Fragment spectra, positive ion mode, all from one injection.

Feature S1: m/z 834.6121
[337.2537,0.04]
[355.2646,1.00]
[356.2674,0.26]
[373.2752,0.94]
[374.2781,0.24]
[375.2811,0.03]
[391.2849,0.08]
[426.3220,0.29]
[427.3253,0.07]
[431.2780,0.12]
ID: Composition C48H84NO10+; not identified further. Confidence 0.97. Retention time: 7.1 min.
Assigned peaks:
337.2537 C24H33O+
355.2646 C24H35O2+
391.2849 C24H39O4+
426.3220 C24H44NO5+
431.2780 C26H39O5+

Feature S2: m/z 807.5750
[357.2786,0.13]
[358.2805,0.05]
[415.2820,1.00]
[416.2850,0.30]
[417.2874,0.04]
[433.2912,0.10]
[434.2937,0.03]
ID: Composition C48H80NaO8+; not identified further. Confidence 1.00. Retention time: 8.3 min.

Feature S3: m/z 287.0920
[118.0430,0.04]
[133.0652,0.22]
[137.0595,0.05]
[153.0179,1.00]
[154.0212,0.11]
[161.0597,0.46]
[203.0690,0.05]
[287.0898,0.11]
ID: isosakuranetin, C16H14O5, [M+H]+, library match (level 2). SMILES COc1ccc(C2CC(=O)c3c(O)cc(O)cc3O2)cc1. Retention time: 7.2 min.
Assigned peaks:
133.0652 C9H9O+
137.0595 C8H9O2+
153.0179 C7H5O4+
161.0597 C10H9O2+
287.0898 precursor

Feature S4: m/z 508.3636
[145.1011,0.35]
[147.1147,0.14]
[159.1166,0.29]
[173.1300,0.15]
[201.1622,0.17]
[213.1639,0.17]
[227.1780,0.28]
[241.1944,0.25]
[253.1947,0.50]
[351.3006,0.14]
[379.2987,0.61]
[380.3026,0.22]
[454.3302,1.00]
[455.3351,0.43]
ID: Level 3: related to the [M+H]+ ion of Anhydroscymnol, CC(CCC1OCC1CO)C1CCC2C3C(O)CC4CC(O)CCC4(C)C3CC(O)C12C, with +C2H3NO (+57.0215 Da). Ion C29H50NO6+, neutral C29H49NO6. The scaffold is a hypothesis. Retention time: 7.6 min.
Assigned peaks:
145.1011 C11H13+
147.1147 C11H15+
159.1166 C12H15+
201.1622 C15H21+
213.1639 C16H21+
227.1780 C17H23+
253.1947 C19H25+
379.2987 C27H39O+
454.3302 C29H44NO3+

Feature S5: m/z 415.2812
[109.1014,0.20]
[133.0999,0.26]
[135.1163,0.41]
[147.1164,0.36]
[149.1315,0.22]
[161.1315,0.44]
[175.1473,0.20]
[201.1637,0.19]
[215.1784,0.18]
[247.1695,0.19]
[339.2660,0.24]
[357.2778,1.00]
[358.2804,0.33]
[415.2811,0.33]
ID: Composition C24H40NaO4+; not identified further. Likely class: Steroids and steroid derivatives. Confidence 1.00. Retention time: 7.8 min.
Assigned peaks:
109.1014 C8H13+
135.1163 C10H15+
147.1164 C11H15+
149.1315 C11H17+
161.1315 C12H17+
175.1473 C13H19+
201.1637 C15H21+
247.1695 C16H23O2+
415.2811 precursor

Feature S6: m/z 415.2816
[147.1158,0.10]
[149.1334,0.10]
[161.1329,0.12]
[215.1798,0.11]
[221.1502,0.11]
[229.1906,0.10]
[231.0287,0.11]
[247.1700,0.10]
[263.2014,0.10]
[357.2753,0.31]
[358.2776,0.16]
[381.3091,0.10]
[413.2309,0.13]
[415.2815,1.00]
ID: [M+Na]+ of C24H40O4: Deoxycholic acid, CC(CCC(=O)O)C1CCC2C3CCC4CC(O)CCC4(C)C3CC(O)C12C, or an isomer much like it. Likely class: Steroids and steroid derivatives. Confidence 0.92. Retention time: 8.3 min.
Assigned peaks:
147.1158 C11H15+
149.1334 C11H17+
161.1329 C12H17+
215.1798 C16H23+
221.1502 C12H22NaO2+
247.1700 C16H23O2+
263.2014 C17H27O2+
415.2815 precursor
Possible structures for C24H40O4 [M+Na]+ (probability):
Deoxycholic acid, CC(CCC(=O)O)C1CCC2C3CCC4CC(O)CCC4(C)C3CC(O)C12C (48%)
CC(CCC(=O)O)C1CCC2C3CCC4CC(O)CCC4(C)C3C(O)CC12C (11%)
1beta,3alpha-Dihydroxy-5beta-cholan-24-oic Acid, CC(CCC(=O)O)C1CCC2C3CCC4CC(O)CC(O)C4(C)C3CCC12C (7%)
Avideoxycholic acid, CC(CCC(=O)O)C1C(O)CC2C3CCC4CC(O)CCC4(C)C3CCC21C (6%)
CC(CCC(=O)O)C1CCC2C1C(C)CC1C2C(O)CC2CC(O)CCC21C (5%)
other (23%)

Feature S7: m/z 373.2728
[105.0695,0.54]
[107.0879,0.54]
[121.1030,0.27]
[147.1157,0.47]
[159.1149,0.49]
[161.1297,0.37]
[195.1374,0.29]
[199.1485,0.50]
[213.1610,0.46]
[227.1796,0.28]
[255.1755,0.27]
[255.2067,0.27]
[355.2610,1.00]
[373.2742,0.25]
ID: Composition C24H37O3+; not identified further. Confidence 0.99. Retention time: 8.1 min.
Assigned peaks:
105.0695 C8H9+
147.1157 C11H15+
159.1149 C12H15+
195.1374 C12H19O2+
199.1485 C15H19+
213.1610 C16H21+
227.1796 C17H23+
255.1755 C18H23O+
355.2610 C24H35O2+
373.2742 precursor
Possible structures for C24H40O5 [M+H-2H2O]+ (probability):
Muricholic acid, CC(CCC(=O)O)C1CCC2C3C(O)C(O)C4CC(O)CCC4(C)C3CCC12C (11%)
cholic acid, CC(CCC(=O)O)C1CCC2C3C(O)CC4CC(O)CCC4(C)C3CC(O)C12C (4%)
other (85%)

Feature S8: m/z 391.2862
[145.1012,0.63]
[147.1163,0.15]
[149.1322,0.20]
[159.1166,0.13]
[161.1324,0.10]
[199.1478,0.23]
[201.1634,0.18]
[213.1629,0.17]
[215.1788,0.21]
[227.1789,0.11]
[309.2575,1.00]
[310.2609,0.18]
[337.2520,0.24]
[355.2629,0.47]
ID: 12-Ketolithocholic acid, C24H38O4, [M+H]+, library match (level 2). SMILES CC(CCC(=O)O)C1CCC2C3CCC4CC(O)CCC4(C)C3CC(=O)C12C. Retention time: 7.8 min.
Assigned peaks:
145.1012 C11H13+
147.1163 C11H15+
149.1322 C11H17+
159.1166 C12H15+
161.1324 C12H17+
199.1478 C15H19+
201.1634 C15H21+
213.1629 C16H21+
215.1788 C16H23+
227.1789 C17H23+
309.2575 C23H33+
337.2520 C24H33O+
355.2629 C24H35O2+

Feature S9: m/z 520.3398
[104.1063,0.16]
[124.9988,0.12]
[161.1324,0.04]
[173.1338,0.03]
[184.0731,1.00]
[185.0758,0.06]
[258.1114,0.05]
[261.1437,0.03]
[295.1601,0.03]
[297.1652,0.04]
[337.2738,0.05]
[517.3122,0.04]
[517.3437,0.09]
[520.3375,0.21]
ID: [M+H]+ of LPC 18:2, C26H50NO7P (rule-based lipid annotation). Retention time: 8.8 min.
Assigned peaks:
104.1063 C5H14NO+
124.9988 C2H6O4P+
337.2738 C21H37O3+
520.3375 precursor

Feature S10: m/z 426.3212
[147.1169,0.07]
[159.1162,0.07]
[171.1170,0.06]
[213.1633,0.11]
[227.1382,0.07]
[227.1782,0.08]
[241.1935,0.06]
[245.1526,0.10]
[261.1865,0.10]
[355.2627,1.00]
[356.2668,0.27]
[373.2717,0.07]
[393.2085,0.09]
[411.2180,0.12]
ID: Tentative: cholic acid (C24H40O5, [M+NH4]+), CC(CCC(=O)O)C1CCC2C3C(O)CC4CC(O)CCC4(C)C3CC(O)C12C, or a close isomer. Retention time: 7.2 min.
Assigned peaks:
147.1169 C11H15+
159.1162 C12H15+
171.1170 C13H15+
213.1633 C16H21+
227.1782 C17H23+
355.2627 C24H35O2+

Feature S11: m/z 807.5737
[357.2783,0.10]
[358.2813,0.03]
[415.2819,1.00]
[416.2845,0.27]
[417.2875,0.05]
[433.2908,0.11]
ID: Composition C48H80NaO8+; not identified further. Confidence 1.00. Retention time: 8.3 min.

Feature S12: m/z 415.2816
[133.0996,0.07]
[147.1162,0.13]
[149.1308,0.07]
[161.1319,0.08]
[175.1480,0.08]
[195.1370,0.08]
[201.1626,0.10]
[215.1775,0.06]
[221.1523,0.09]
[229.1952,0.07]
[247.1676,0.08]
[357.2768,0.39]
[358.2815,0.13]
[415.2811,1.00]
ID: Composition C24H40NaO4+; not identified further. Likely class: Steroids and steroid derivatives. Confidence 1.00. Retention time: 8.3 min.
Assigned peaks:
147.1162 C11H15+
161.1319 C12H17+
175.1480 C13H19+
229.1952 C17H25+
415.2811 precursor

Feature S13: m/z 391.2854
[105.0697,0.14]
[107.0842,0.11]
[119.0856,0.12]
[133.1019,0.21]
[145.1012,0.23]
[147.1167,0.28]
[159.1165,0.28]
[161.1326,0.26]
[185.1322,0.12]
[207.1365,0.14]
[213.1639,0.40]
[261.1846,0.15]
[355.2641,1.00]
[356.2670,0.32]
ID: cholic acid, C24H40O5, [M+H-H2O]+, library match (level 2). SMILES CC(CCC(=O)O)C1CCC2C3C(O)CC4CC(O)CCC4(C)C3CC(O)C12C Ambiguous: Cygnocholic acid (CC(CCC(=O)O)C1CC(O)C2C3C(O)CC4CC(O)CCC4(C)C3CCC12C) fits too. Retention time: 7.1 min.
Assigned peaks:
105.0697 C8H9+
107.0842 C8H11+
119.0856 C9H11+
133.1019 C10H13+
145.1012 C11H13+
147.1167 C11H15+
159.1165 C12H15+
161.1326 C12H17+
185.1322 C14H17+
207.1365 C13H19O2+
213.1639 C16H21+
261.1846 C17H25O2+
355.2641 C24H35O2+

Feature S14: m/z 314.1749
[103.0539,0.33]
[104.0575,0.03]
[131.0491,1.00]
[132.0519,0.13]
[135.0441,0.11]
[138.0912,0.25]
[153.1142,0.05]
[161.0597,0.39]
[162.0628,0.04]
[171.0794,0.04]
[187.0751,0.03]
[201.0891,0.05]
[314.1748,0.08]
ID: Composition C19H24NO3+; not identified further. Likely class: Benzodioxoles. Confidence 1.00. Retention time: 8.3 min.
Assigned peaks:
103.0539 C8H7+
131.0491 C9H7O+
135.0441 C8H7O2+
138.0912 C8H12NO+
161.0597 C10H9O2+
201.0891 C13H13O2+
314.1748 precursor

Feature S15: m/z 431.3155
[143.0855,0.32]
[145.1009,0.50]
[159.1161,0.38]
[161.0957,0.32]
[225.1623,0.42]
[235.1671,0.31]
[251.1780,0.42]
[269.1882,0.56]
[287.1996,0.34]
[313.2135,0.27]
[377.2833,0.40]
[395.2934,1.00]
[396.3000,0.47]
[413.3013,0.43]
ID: Composition C27H43O4+; not identified further. Confidence 1.00. Retention time: 8.0 min.
Assigned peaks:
143.0855 C11H11+
145.1009 C11H13+
159.1161 C12H15+
161.0957 C11H13O+
225.1623 C17H21+
235.1671 C15H23O2+
269.1882 C19H25O+
287.1996 C19H27O2+
313.2135 C21H29O2+
377.2833 C27H37O+
395.2934 C27H39O2+
413.3013 C27H41O3+

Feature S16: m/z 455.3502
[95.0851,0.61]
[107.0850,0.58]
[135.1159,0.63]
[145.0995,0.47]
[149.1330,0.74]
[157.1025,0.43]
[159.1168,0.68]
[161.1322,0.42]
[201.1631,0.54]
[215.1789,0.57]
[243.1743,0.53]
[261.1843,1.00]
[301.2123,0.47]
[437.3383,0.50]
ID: Composition C30H47O3+; not identified further. Confidence 1.00. Retention time: 8.8 min.
Assigned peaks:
95.0851 C7H11+
107.0850 C8H11+
135.1159 C10H15+
145.0995 C11H13+
149.1330 C11H17+
157.1025 C12H13+
159.1168 C12H15+
161.1322 C12H17+
201.1631 C15H21+
215.1789 C16H23+
243.1743 C17H23O+
261.1843 C17H25O2+
301.2123 C20H29O2+
437.3383 C30H45O2+

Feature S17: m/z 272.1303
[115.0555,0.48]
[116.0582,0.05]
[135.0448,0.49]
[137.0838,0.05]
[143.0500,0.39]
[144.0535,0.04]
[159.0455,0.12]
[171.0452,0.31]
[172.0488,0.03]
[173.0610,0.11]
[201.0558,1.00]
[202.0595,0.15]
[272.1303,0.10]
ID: [M+H]+ of Piperyline (C16H17NO3); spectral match. N1(C(=O)C=CC=Cc2ccc3c(c2)OCO3)CCCC1. Retention time: 6.8 min.
Assigned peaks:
115.0555 C9H7+
135.0448 C8H7O2+
143.0500 C10H7O+
171.0452 C11H7O2+
173.0610 C11H9O2+
201.0558 C12H9O3+
272.1303 precursor

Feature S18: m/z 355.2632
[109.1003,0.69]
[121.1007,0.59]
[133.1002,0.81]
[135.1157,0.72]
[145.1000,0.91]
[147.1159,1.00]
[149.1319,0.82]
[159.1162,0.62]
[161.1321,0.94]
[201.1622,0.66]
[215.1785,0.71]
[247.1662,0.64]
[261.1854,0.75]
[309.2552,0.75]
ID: Composition C24H35O2+; not identified further. Likely class: Steroids and steroid derivatives. Possibly formed in the source. Confidence 1.00. Retention time: 7.8 min.
Assigned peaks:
109.1003 C8H13+
121.1007 C9H13+
133.1002 C10H13+
135.1157 C10H15+
145.1000 C11H13+
147.1159 C11H15+
149.1319 C11H17+
159.1162 C12H15+
161.1321 C12H17+
201.1622 C15H21+
215.1785 C16H23+
247.1662 C16H23O2+
261.1854 C17H25O2+
309.2552 C23H33+

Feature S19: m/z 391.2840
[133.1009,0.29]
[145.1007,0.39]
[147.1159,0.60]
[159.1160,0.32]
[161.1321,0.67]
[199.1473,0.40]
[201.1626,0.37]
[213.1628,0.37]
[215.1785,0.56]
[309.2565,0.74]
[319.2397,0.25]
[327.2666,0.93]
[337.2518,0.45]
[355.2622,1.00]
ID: Neutral formula C24H38O4 ([M+H]+); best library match 12-Ketolithocholic acid, SMILES CC(CCC(=O)O)C1CCC2C3CCC4CC(O)CCC4(C)C3CC(=O)C12C. Retention time: 7.5 min.
Assigned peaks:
133.1009 C10H13+
145.1007 C11H13+
147.1159 C11H15+
159.1160 C12H15+
161.1321 C12H17+
199.1473 C15H19+
201.1626 C15H21+
213.1628 C16H21+
215.1785 C16H23+
309.2565 C23H33+
319.2397 C24H31+
327.2666 C23H35O+
337.2518 C24H33O+
355.2622 C24H35O2+

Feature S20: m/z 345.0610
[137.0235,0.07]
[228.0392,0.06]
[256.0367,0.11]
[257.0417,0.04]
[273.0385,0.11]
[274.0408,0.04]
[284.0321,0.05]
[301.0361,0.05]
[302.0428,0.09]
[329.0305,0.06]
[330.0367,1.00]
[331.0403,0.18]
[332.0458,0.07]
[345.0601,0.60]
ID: C17H13O8+; most likely C17H12O8 as [M+H]+. No structure assigned. Confidence 0.96. Retention time: 6.4 min.
Assigned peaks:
137.0235 C7H5O3+
273.0385 C14H9O6+
301.0361 C15H9O7+
329.0305 C16H9O8+
345.0601 precursor
Possible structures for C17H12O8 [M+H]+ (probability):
5,3',4'-Trihydroxy-3-methoxy-6,7-methylenedioxyflavone, COc1c(-c2ccc(O)c(O)c2)oc2cc3c(c(O)c2c1=O)OCO3 (48%)
Wharangin, COc1c(-c2ccc(O)c(O)c2)oc2c3c(cc(O)c2c1=O)OCO3 (6%)
other (46%)

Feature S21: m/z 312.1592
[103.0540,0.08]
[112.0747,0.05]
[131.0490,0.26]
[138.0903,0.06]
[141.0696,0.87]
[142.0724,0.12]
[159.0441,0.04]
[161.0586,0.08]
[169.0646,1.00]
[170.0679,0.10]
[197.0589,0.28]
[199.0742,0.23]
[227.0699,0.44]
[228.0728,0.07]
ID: Composition C19H22NO3+; not identified further. Confidence 1.00. Retention time: 8.4 min.
Assigned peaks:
103.0540 C8H7+
112.0747 C6H10NO+
131.0490 C9H7O+
138.0903 C8H12NO+
141.0696 C11H9+
159.0441 C10H7O2+
161.0586 C10H9O2+
169.0646 C12H9O+
197.0589 C13H9O2+
199.0742 C13H11O2+
227.0699 C14H11O3+

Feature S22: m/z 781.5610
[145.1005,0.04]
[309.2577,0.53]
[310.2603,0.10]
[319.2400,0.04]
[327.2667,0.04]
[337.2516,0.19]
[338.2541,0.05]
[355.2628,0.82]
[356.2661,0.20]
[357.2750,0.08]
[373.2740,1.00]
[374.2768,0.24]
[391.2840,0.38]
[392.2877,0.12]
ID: Composition C48H77O8+; not identified further. Confidence 1.00. Retention time: 7.8 min.
Assigned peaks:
145.1005 C11H13+
309.2577 C23H33+
327.2667 C23H35O+
337.2516 C24H33O+
355.2628 C24H35O2+
357.2750 C24H37O2+
373.2740 C24H37O3+
391.2840 C24H39O4+

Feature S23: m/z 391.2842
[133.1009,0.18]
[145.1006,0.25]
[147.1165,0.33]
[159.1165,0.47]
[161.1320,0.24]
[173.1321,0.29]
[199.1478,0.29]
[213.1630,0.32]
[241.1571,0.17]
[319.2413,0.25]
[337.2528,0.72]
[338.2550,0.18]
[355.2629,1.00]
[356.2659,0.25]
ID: Composition C24H39O4+; not identified further. Possibly formed in the source. Confidence 1.00. Retention time: 7.7 min.
Assigned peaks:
133.1009 C10H13+
145.1006 C11H13+
147.1165 C11H15+
159.1165 C12H15+
161.1320 C12H17+
173.1321 C13H17+
199.1478 C15H19+
213.1630 C16H21+
319.2413 C24H31+
337.2528 C24H33O+
355.2629 C24H35O2+

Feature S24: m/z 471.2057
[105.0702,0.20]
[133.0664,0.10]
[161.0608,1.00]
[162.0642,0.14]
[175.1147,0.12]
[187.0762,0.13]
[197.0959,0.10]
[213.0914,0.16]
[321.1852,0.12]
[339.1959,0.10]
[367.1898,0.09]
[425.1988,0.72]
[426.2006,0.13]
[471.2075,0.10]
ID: [M+H]+ of C26H30O8: Limonin, CC1(C)OC2CC(=O)OCC23C1CC(=O)C1(C)C3CCC2(C)C(c3ccoc3)OC(=O)C3OC321, or an isomer much like it. Confidence 0.94. Retention time: 6.8 min.
Assigned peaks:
105.0702 C8H9+
161.0608 C10H9O2+
187.0762 C12H11O2+
197.0959 C14H13O+
213.0914 C14H13O2+
321.1852 C22H25O2+
339.1959 C22H27O3+
367.1898 C23H27O4+
425.1988 C25H29O6+
Possible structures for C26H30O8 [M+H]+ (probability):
Limonin, CC1(C)OC2CC(=O)OCC23C1CC(=O)C1(C)C3CCC2(C)C(c3ccoc3)OC(=O)C3OC321 (45%)
other (55%)

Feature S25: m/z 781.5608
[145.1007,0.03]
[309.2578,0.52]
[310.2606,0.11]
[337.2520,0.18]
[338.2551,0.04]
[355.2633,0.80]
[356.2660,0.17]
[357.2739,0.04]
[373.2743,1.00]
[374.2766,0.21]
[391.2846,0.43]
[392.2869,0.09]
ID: Composition C48H77O8+; not identified further. Likely class: Steroids and steroid derivatives. Confidence 1.00. Retention time: 7.8 min.
Assigned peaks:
309.2578 C23H33+
337.2520 C24H33O+
355.2633 C24H35O2+
373.2743 C24H37O3+
391.2846 C24H39O4+

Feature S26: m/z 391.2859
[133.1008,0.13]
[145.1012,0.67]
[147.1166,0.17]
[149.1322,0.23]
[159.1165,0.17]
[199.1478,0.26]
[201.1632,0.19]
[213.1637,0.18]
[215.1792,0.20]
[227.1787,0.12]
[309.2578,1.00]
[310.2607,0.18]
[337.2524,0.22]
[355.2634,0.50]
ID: [M+H]+, C24H38O4, CC(CCC(=O)O)C1CCC2C3CCC4CC(O)CCC4(C)C3CC(=O)C12C, 12-Ketolithocholic acid [level 2]. Retention time: 7.8 min.
Assigned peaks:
133.1008 C10H13+
145.1012 C11H13+
147.1166 C11H15+
149.1322 C11H17+
159.1165 C12H15+
199.1478 C15H19+
201.1632 C15H21+
213.1637 C16H21+
215.1792 C16H23+
227.1787 C17H23+
309.2578 C23H33+
337.2524 C24H33O+
355.2634 C24H35O2+

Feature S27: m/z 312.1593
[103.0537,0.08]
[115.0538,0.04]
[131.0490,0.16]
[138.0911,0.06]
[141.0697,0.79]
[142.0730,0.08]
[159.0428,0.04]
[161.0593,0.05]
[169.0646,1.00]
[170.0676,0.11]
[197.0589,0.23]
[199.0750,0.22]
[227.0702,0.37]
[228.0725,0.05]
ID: Composition C19H22NO3+; not identified further. Confidence 1.00. Retention time: 8.4 min.
Assigned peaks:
103.0537 C8H7+
115.0538 C9H7+
131.0490 C9H7O+
138.0911 C8H12NO+
141.0697 C11H9+
161.0593 C10H9O2+
169.0646 C12H9O+
197.0589 C13H9O2+
199.0750 C13H11O2+
227.0702 C14H11O3+

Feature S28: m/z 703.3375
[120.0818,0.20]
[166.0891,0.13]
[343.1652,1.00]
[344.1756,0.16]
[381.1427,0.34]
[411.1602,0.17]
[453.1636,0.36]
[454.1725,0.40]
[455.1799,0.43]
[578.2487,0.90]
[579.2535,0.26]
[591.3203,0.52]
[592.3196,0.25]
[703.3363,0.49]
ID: Unassigned. Retention time: 6.5 min.

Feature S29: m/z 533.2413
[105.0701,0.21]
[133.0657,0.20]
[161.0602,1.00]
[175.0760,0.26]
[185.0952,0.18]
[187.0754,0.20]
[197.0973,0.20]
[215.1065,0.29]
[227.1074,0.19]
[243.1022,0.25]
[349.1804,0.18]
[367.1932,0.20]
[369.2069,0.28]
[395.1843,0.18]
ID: C28H37O10+; most likely C28H36O10 as [M+H]+. No structure assigned. Confidence 0.91. Retention time: 6.9 min.
Assigned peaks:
105.0701 C8H9+
133.0657 C9H9O+
161.0602 C10H9O2+
175.0760 C11H11O2+
185.0952 C13H13O+
187.0754 C12H11O2+
197.0973 C14H13O+
215.1065 C14H15O2+
227.1074 C15H15O2+
243.1022 C15H15O3+
349.1804 C23H25O3+
395.1843 C24H27O5+
Possible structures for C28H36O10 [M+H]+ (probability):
Nomilinic acid, CC(=O)OC(CC(=O)O)C1(C)C(C(C)(C)O)CC(=O)C2(C)C1CCC1(C)C(c3ccoc3)OC(=O)C3OC312 (33%)
CC(=O)OC(C)(C)C1C(=O)CC2(C)C(CCC3(C)C(c4ccoc4)OC(=O)C4OC432)C1(C)C(O)CC(=O)O (6%)
CC(=O)OC1CC2C(C)(C)OC(=O)CC(O)C2(C)C2C(O)CC3(C)C(c4ccoc4)OC(=O)C4OC43C12C (5%)
other (56%)

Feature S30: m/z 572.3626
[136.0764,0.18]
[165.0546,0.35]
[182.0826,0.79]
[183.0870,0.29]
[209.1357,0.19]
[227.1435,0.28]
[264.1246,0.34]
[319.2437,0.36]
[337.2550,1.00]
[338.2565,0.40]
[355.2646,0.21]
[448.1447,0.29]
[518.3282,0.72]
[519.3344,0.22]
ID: Best ion formula, uncertain: C33H50NO7+. Confidence 0.56. Retention time: 6.8 min.
Assigned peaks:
165.0546 C9H9O3+
182.0826 C9H12NO3+
209.1357 C9H21O5+
227.1435 C16H19O+
264.1246 C14H18NO4+
355.2646 C24H35O2+
518.3282 C33H44NO4+

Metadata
Listed for the study as a whole: Homo sapiens, Rattus norvegicus
MS platform: maXis
Preparation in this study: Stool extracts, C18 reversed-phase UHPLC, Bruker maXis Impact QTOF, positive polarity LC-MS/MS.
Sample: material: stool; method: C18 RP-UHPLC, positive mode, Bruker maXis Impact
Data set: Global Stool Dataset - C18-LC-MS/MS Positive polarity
